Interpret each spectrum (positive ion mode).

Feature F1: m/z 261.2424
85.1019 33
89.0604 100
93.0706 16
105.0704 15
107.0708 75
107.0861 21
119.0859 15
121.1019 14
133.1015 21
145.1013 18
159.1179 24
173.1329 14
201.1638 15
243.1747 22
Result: Ion C15H33O3+, likely [M+H]+ of C15H32O3; structure open. Estimated probability 0.95. tR 10.7 min.
Assigned peaks: 121.1019 = C9H13+ | 107.0861 = C8H11+ | 107.0708 = C4H11O3+ | 93.0706 = C7H9+ | 85.1019 = C6H13+
Chance of each structure for C15H32O3 [M+H]+: 2-(2-undecoxyethoxy)ethanol, CCCCCCCCCCCOCCOCCO (24%) | not listed (76%)

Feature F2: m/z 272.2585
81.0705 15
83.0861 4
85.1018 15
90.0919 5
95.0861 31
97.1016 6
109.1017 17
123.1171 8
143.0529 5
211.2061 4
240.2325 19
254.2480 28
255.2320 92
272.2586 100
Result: [M+H]+ of C16H33NO2. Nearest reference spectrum Myristoyl Ethanolamide, N(CCO)C(=O)CCCCCCCCCCCCC; the fit is partial, so an isomer is as likely. Chain, branch and double-bond positions are not determined. Belongs to Organonitrogen compounds. tR 10.5 min.
Assigned peaks: 272.2586 = C16H34NO2+ (precursor) | 255.2320 = C16H31O2+ (NH3 lost) | 254.2480 = C16H32NO+ (H2O lost) | 211.2061 = C14H27O+ (C2H7NO lost) | 123.1171 = C9H15+ | 109.1017 = C8H13+ | 97.1016 = C7H13+ | 95.0861 = C7H11+ | 85.1018 = C6H13+ | 83.0861 = C6H11+ | 81.0705 = C6H9+

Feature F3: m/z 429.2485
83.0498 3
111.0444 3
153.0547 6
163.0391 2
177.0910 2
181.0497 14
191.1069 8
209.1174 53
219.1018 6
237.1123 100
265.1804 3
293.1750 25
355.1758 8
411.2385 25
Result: Ion C22H37O8+, likely [M+H]+ of C22H36O8; structure open. Estimated probability 0.92. tR 8.2 min.
Assigned peaks: 411.2385 = C22H35O7+ (H2O lost) | 355.1758 = C18H27O7+ (C4H10O lost) | 293.1750 = C17H25O4+ | 237.1123 = C13H17O4+ | 219.1018 = C13H15O3+ | 209.1174 = C12H17O3+ | 191.1069 = C12H15O2+ | 181.0497 = C9H9O4+ | 153.0547 = C8H9O3+

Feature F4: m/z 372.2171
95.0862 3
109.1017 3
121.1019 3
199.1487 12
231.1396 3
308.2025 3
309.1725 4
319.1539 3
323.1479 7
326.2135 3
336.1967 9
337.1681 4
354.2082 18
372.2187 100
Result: The ion is C22H30NO4+. Estimated probability 1.00. tR 8.2 min.
Assigned peaks: 372.2187 = C22H30NO4+ (precursor) | 354.2082 = C22H28NO3+ (H2O lost) | 336.1967 = C22H26NO2+ (2 H2O lost) | 326.2135 = C21H28NO2+ (CH2O2 lost) | 308.2025 = C21H26NO+ (CH2O2 + H2O lost) | 231.1396 = C15H19O2+ | 199.1487 = C15H19+ | 121.1019 = C9H13+ | 109.1017 = C8H13+ | 95.0862 = C7H11+

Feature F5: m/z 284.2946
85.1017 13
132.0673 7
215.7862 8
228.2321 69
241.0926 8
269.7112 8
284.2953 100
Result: The ion is C18H38NO+. Estimated probability 0.98. tR 11.3 min.
Assigned peaks: 284.2953 = C18H38NO+ (precursor) | 228.2321 = C14H30NO+ (C4H8 lost) | 85.1017 = C6H13+

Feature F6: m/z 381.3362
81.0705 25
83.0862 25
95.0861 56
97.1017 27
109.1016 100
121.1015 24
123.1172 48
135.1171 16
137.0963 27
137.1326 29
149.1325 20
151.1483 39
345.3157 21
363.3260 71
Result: The ion is C24H45O3+. Estimated probability 0.94. tR 11.1 min.
Assigned peaks: 345.3157 = C24H41O+ (2 H2O lost) | 151.1483 = C11H19+ | 149.1325 = C11H17+ | 137.1326 = C10H17+ | 137.0963 = C9H13O+ | 135.1171 = C10H15+ | 123.1172 = C9H15+ | 121.1015 = C9H13+ | 109.1016 = C8H13+ | 97.1017 = C7H13+ | 95.0861 = C7H11+ | 83.0862 = C6H11+ | 81.0705 = C6H9+

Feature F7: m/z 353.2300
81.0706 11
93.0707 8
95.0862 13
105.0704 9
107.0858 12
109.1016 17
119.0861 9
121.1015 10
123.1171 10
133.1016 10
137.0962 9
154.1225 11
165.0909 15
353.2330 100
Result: The ion is C18H34NaO5+. This ion alone may not settle the call. Estimated probability 0.91. tR 10.4 min.
Assigned peaks: 353.2330 = C18H34NaO5+ (precursor) | 165.0909 = C10H13O2+ | 137.0962 = C9H13O+ | 133.1016 = C10H13+ | 123.1171 = C9H15+ | 121.1015 = C9H13+ | 119.0861 = C9H11+ | 109.1016 = C8H13+ | 107.0858 = C8H11+ | 105.0704 = C8H9+ | 95.0862 = C7H11+ | 93.0707 = C7H9+ | 81.0706 = C6H9+

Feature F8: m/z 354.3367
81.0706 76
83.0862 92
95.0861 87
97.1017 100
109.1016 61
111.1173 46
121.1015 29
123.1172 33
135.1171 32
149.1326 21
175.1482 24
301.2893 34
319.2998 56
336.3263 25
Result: The ion is C22H44NO2+. Estimated probability 0.96. tR 11.3 min.
Assigned peaks: 301.2893 = C22H37+ (2 H2O + NH3 lost) | 175.1482 = C13H19+ | 149.1326 = C11H17+ | 135.1171 = C10H15+ | 123.1172 = C9H15+ | 121.1015 = C9H13+ | 111.1173 = C8H15+ | 109.1016 = C8H13+ | 97.1017 = C7H13+ | 95.0861 = C7H11+ | 83.0862 = C6H11+ | 81.0706 = C6H9+

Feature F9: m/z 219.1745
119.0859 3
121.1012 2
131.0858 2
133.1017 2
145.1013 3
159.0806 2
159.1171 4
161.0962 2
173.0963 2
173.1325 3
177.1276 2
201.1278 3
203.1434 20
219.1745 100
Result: The ion is C15H23O+. Estimated probability 1.00. tR 7.3 min.
Assigned peaks: 219.1745 = C15H23O+ (precursor) | 203.1434 = C14H19O+ (CH4 lost) | 177.1276 = C12H17O+ (C3H6 lost) | 173.1325 = C13H17+ (C2H6O lost) | 161.0962 = C11H13O+ (C4H10 lost) | 159.1171 = C12H15+ (C3H8O lost) | 145.1013 = C11H13+ (C4H10O lost) | 133.1017 = C10H13+ (C5H10O lost) | 131.0858 = C10H11+ (C5H12O lost) | 121.1012 = C9H13+ (C6H10O lost) | 119.0859 = C9H11+

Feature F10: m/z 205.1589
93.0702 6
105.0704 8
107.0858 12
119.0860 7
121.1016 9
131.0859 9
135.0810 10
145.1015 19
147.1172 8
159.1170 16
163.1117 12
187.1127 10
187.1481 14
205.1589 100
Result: The ion is C14H21O+. Estimated probability 1.00. tR 9.8 min.
Assigned peaks: 205.1589 = C14H21O+ (precursor) | 187.1481 = C14H19+ (H2O lost) | 163.1117 = C11H15O+ (C3H6 lost) | 159.1170 = C12H15+ (C2H6O lost) | 147.1172 = C11H15+ (C3H6O lost) | 145.1015 = C11H13+ (C3H8O lost) | 135.0810 = C9H11O+ (C5H10 lost) | 131.0859 = C10H11+ (C4H10O lost) | 121.1016 = C9H13+ (C5H8O lost) | 119.0860 = C9H11+ (C5H10O lost) | 107.0858 = C8H11+ (C6H10O lost) | 105.0704 = C8H9+ | 93.0702 = C7H9+

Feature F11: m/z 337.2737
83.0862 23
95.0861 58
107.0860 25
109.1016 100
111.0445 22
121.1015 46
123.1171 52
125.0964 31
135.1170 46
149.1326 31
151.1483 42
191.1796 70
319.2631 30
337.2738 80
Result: The ion is C21H37O3+. Estimated probability 0.99. tR 10.6 min.
Assigned peaks: 337.2738 = C21H37O3+ (precursor) | 191.1796 = C14H23+ | 151.1483 = C11H19+ | 149.1326 = C11H17+ | 135.1170 = C10H15+ | 125.0964 = C8H13O+ | 123.1171 = C9H15+ | 121.1015 = C9H13+ | 111.0445 = C6H7O2+ | 109.1016 = C8H13+ | 107.0860 = C8H11+ | 95.0861 = C7H11+ | 83.0862 = C6H11+

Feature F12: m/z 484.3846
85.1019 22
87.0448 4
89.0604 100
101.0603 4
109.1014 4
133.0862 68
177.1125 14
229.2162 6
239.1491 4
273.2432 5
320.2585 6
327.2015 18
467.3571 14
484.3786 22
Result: Ion C24H54NO8+, likely [M+NH4]+ of C24H50O8; structure open. Estimated probability 0.98. tR 10.3 min.
Assigned peaks: 229.2162 = C14H29O2+ | 177.1125 = C8H17O4+ | 133.0862 = C6H13O3+ | 89.0604 = C4H9O2+ | 87.0448 = C4H7O2+ | 85.1019 = C6H13+
Chance of each structure for C24H50O8 [M+NH4]+: CCCCCCCCCCOCCOCCOCCOCCOCCOCCOCCO (50%) | not listed (50%)

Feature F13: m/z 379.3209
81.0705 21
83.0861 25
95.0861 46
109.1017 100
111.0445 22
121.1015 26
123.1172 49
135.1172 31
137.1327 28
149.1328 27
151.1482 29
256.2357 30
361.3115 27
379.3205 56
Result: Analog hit: FA 20:2 | [M+H-H2O]+ | delta +88.0524 | +C4H8O2. (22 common, 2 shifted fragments) That gives C24H43O3+. Treat the relationship as a lead only. tR 11.0 min.
Assigned peaks: 379.3205 = C24H43O3+ (precursor) | 361.3115 = C24H41O2+ (H2O lost) | 151.1482 = C11H19+ | 149.1328 = C11H17+ | 137.1327 = C10H17+ | 135.1172 = C10H15+ | 123.1172 = C9H15+ | 121.1015 = C9H13+ | 109.1017 = C8H13+ | 95.0861 = C7H11+ | 83.0861 = C6H11+ | 81.0705 = C6H9+

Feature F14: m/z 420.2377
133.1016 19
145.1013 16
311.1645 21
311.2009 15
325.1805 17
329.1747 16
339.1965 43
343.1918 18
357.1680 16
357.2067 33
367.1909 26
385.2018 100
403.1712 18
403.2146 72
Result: Ion C23H34NO6+, likely [M+NH4]+ of C23H30O6; structure open. Estimated probability 0.94. tR 8.8 min.
Assigned peaks: 385.2018 = C23H29O5+ (H2O + NH3 lost) | 367.1909 = C23H27O4+ (2 H2O + NH3 lost) | 357.2067 = C22H29O4+ (CH5NO2 lost) | 343.1918 = C21H27O4+ (C2H7NO2 lost) | 339.1965 = C22H27O3+ (CH7NO3 lost) | 325.1805 = C21H25O3+ (C2H9NO3 lost) | 311.2009 = C21H27O2+ | 311.1645 = C20H23O3+ | 145.1013 = C11H13+ | 133.1016 = C10H13+

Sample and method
Source given for the study: environmental samples
Instrument: Q Exactive
Preparation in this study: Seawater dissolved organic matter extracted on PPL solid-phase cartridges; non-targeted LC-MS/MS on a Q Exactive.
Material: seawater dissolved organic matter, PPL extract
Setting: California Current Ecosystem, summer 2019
Extract: PPL solid-phase extraction
Study: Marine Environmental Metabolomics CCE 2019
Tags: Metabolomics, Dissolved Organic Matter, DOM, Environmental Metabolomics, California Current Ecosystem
